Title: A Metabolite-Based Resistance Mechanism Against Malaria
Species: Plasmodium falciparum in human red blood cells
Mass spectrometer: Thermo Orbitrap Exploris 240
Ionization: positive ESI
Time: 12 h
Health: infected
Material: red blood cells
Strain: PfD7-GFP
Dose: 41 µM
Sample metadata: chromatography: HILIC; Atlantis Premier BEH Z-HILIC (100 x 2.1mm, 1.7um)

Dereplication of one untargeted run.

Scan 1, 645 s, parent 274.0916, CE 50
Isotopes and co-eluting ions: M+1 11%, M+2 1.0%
55.018: 12 = C3H3O+; 60.044: 16 = C2H6NO+; 96.045: 18 = C5H6NO+ loss of C6H10O6; 110.060: 15 = C6H8NO+ loss of C5H8O6; 121.028: 100 = C7H5O2+ loss of C4H11NO5; 123.044: 13 = C7H7O2+ loss of C4H9NO5; 150.055: 13 = C8H8NO2+ loss of C3H8O5; 151.039: 15 = C8H7O3+ loss of C3H9NO4; 167.034: 29 = C8H7O4+ loss of C3H9NO3; 179.034: 11 = C9H7O4+ loss of C2H9NO3; 196.060: 12 = C9H10NO4+ loss of C2H6O3; 197.044: 23 = C9H9O5+ loss of C2H7NO2
Call: Composition C11H16NO7+; not identified further.

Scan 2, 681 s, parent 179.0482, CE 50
58.995: 24 = C2H3S+ loss of C3H8N2O3; 76.022: 100 = C2H6NS+ loss of C3H5NO3; 116.016: 16 = C4H6NOS+ loss of CH5NO2; 144.012: 6 = C5H6NO2S+ loss of H2O + NH3
Call: Cys-gly, NC(CS)C(=O)NCC(=O)O or a close isomer (C5H10N2O3S, [M+H]+).
Possible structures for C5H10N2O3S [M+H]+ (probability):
Cys-gly, NC(CS)C(=O)NCC(=O)O (0.90)
none of these (0.10)

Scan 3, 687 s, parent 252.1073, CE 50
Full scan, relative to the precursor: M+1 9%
84.044: 47 = C4H6NO+ loss of C5H12O6; 90.124: 45; 206.103: 100 = C8H16NO5+ loss of CH2O2; 213.120: 46; 252.108: 54 = C9H18NO7+ precursor
Call: Composition C9H18NO7+; not identified further.
Possible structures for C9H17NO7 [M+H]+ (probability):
Muramic acid, CC(OC1C(N)C(O)OC(CO)C1O)C(=O)O (0.25)
CC(OC(C(N)C=O)C(O)C(O)CO)C(=O)O (0.04)
NC(CC1OC(CO)C(O)C(O)C1O)C(=O)O (0.03)
none of these (0.68)

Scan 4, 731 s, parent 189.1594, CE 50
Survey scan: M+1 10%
60.081: 29 = C3H10N+ loss of C6H11NO2; 67.054: 3; 84.081: 100 = C5H10N+ loss of C4H11NO2; 130.086: 39 = C6H12NO2+ loss of C3H9N; 144.138: 4; 189.160: 24 = C9H21N2O2+ precursor
Call: Composition C9H21N2O2+; not identified further. Likely class: Carboxylic acids and derivatives.

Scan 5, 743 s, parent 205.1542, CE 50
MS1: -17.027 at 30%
60.081: 55 = C3H10N+ loss of C6H11NO3; 84.045: 100 = C4H6NO+ loss of C5H15NO2; 128.070: 83 = C6H10NO2+ loss of C3H11NO; 130.123: 91 = C7H16NO+ loss of C2H5NO2; 205.155: 77 = C9H21N2O3+ precursor
Call: Composition C9H21N2O3+; not identified further. Likely class: Carboxylic acids and derivatives.

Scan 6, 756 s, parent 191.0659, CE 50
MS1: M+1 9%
51.016: 73; 70.029: 100 = C3H4NO+ loss of C3H7NO4; 76.040: 89 = C2H6NO2+ loss of C4H5NO3; 147.173: 80
Call: Composition C6H11N2O5+; not identified further.
Possible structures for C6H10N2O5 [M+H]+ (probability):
H-ASP(GLY-OH)-OH, NC(CC(=O)NCC(=O)O)C(=O)O (0.37)
NC(CC(=O)O)C(=O)NCC(=O)O (0.20)
4-amino-2-[(2-hydroxyacetyl)amino]-4-oxobutanoic acid, NC(=O)CC(NC(=O)CO)C(=O)O (0.06)
none of these (0.37)

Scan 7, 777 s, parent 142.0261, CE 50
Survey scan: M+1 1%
44.049: 100 = C2H6N+ loss of H3PO4; 97.077: 5; 118.968: 3; 129.931: 3; 142.027: 3 = C2H9NO4P+ precursor
Call: Composition C2H9NO4P+; not identified further.
Possible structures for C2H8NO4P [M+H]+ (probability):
Ethanolamine phosphate, NCCOP(=O)(O)O (0.30)
none of these (0.70)

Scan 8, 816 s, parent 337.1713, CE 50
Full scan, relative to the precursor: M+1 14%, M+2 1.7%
60.056: 16; 70.065: 100 = C4H8N+; 72.081: 20 = C4H10N+; 84.080: 9 = C5H10N+; 98.032: 7; 112.087: 9 = C5H10N3+; 114.093: 7; 114.103: 20 = C5H12N3+; 116.070: 8 = C5H10NO2+; 124.040: 12 = C6H6NO2+; 125.043: 16; 130.097: 15 = C5H12N3O+; 158.093: 7 = C6H12N3O2+ loss of C6H13NO5; 173.139: 11 = C7H17N4O+ loss of C5H8O6; 175.119: 21 = C6H15N4O2+ loss of C6H10O5; 198.113: 8 = C10H16NO3+ loss of C2H9N3O4; 257.160: 7 = C11H21N4O3+ loss of CH4O4; 337.172: 58 = C12H25N4O7+ precursor
Call: C12H25N4O7+; most likely C12H24N4O7 as [M+H]+. No structure assigned.
Possible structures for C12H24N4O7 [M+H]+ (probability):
N2-Fructopyranosylarginine, N=C(N)NCCCC(NCC1(O)OCC(O)C(O)C1O)C(=O)O (0.22)
NC(N)=NCCCC(NCC(=O)C(O)C(O)C(O)CO)C(=O)O (0.09)
NC(N)=NCCCC(NC1C(O)OC(CO)C(O)C1O)C(=O)O (0.05)
none of these (0.64)

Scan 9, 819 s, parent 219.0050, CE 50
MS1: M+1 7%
65.039: 100 = C5H5+ loss of C2H3O6P; 93.033: 81 = C6H5O+ loss of CH3O5P; 96.105: 10; 111.044: 16 = C6H7O2+ loss of CHO4P; 121.028: 95 = C7H5O2+ loss of H3PO4; 139.039: 38 = C7H7O3+ loss of HPO3; 191.010: 16 = C6H8O5P+ loss of CO
Call: Composition C7H8O6P+; not identified further.

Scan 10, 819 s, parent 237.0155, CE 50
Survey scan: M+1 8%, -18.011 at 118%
65.038: 46 = C5H5+ loss of C2H5O7P; 83.049: 59 = C5H7O+ loss of C2H3O6P; 93.034: 80 = C6H5O+ loss of CH5O6P; 111.045: 59 = C6H7O2+ loss of CH3O5P; 121.029: 100 = C7H5O2+ loss of H5O5P; 139.039: 82 = C7H7O3+ loss of H3PO4; 172.915: 30; 232.195: 27
Call: Composition C7H10O7P+; not identified further.
Possible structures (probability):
shikimate-3-phosphate, O=C(O)C1=CC(OP(=O)(O)O)C(O)C(O)C1 as [M+H-H2O]+ (0.24)
O=C1C=C(COP(=O)(O)O)C(O)C2OC12 as [M+H]+ (in silico) (0.05)
none of these (0.71)

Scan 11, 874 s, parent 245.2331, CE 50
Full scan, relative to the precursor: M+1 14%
59.049: 20 = C3H7O+ loss of C9H22N4; 74.997: 27; 100.076: 100 = C5H10NO+ loss of C7H19N3; 112.112: 80 = C7H14N+ loss of C5H15N3O; 129.139: 67 = C7H17N2+ loss of C5H12N2O; 171.150: 39 = C9H19N2O+ loss of C3H10N2
Call: Best structure, with high confidence: N1-acetylspermine, CC(=O)NCCCNCCCCNCCCN (C12H28N4O, [M+H]+). Likely class: Carboxylic acids and derivatives.
Possible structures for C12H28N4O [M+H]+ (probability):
N1-acetylspermine, CC(=O)NCCCNCCCCNCCCN (0.91)
none of these (0.09)

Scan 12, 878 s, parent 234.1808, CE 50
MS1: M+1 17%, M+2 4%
65.054: 9; 72.081: 100 = C4H10N+ loss of C6H14N2O3; 102.932: 9; 146.081: 43 = C6H12NO3+ loss of C4H12N2; 217.154: 18 = C10H21N2O3+ loss of NH3; 234.181: 14 = C10H24N3O3+ precursor
Call: C10H24N3O3+; most likely C10H23N3O3 as [M+H]+. No structure assigned.
Possible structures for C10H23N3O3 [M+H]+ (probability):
NCCCCNCCCNC(=O)C(O)CO (in silico) (0.17)
NCCCNCCCCNC(=O)C(O)CO (in silico) (0.05)
none of these (0.78)

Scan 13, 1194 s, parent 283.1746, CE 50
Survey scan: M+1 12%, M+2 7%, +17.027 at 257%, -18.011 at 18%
89.060: 100 = C4H9O2+ loss of C8H18O5; 119.015: 45; 264.804: 47
Call: Composition C12H27O7+; not identified further.
Possible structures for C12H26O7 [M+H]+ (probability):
Hexaethylene glycol, OCCOCCOCCOCCOCCOCCO (0.30)
none of these (0.70)
